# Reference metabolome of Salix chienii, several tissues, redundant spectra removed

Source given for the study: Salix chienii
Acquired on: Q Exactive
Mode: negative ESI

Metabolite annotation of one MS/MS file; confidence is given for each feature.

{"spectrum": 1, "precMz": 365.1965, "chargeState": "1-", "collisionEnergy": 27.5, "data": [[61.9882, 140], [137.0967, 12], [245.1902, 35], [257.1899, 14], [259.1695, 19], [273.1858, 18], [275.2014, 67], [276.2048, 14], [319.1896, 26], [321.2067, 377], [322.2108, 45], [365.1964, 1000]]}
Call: Ion formula C20H29O6-; adduct and structure open. Estimated probability 0.99.
Peak assignments: 365.1964 C20H29O6- precursor; 321.2067 C19H29O4- (loss of CO2); 275.2014 C18H27O2- (loss of C2H2O4); 273.1858 C18H25O2- (loss of C2H4O4)

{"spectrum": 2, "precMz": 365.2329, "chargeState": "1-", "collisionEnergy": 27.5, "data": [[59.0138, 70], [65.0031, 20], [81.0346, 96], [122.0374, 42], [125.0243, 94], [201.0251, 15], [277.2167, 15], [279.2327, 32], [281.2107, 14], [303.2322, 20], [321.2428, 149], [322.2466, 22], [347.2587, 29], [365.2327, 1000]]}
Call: Likely formula C21H34O5 ([M-H]-, ion C21H33O5-). Estimated probability 0.96.
Structure candidates for C21H34O5 [M-H]-, most likely first: 0.12 4-hydroxy-6-(16-hydroxy-2-oxohexadecyl)pyran-2-one, O=C(CCCCCCCCCCCCCCO)Cc1cc(O)cc(=O)o1; 0.11 CC(O)CCCCCCCCCCCCC(=O)c1c(O)cc(O)cc1O (in silico); 0.77 other
Peak assignments: 365.2327 C21H33O5- precursor; 321.2428 C20H33O3- (loss of CO2); 303.2322 C20H31O2- (loss of CH2O3); 279.2327 C18H31O2- (loss of C3H2O3); 277.2167 C18H29O2- (loss of C3H4O3); 125.0243 C6H5O3-; 122.0374 C7H6O2-•; 81.0346 C5H5O-; 65.0031 C4HO-; 59.0138 C2H3O2-

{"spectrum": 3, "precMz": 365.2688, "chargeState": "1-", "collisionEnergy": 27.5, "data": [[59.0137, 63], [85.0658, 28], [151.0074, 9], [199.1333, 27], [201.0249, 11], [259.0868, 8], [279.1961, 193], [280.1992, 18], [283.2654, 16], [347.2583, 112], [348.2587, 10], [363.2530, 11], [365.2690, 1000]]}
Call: Ion formula C22H37O4-; adduct and structure open. Estimated probability 1.00.
Peak assignments: 365.2690 C22H37O4- precursor; 347.2583 C22H35O3- (loss of H2O); 283.2654 C18H35O2- (loss of C4H2O2); 279.1961 C17H27O3- (loss of C5H10O); 85.0658 C5H9O-; 59.0137 C2H3O2-
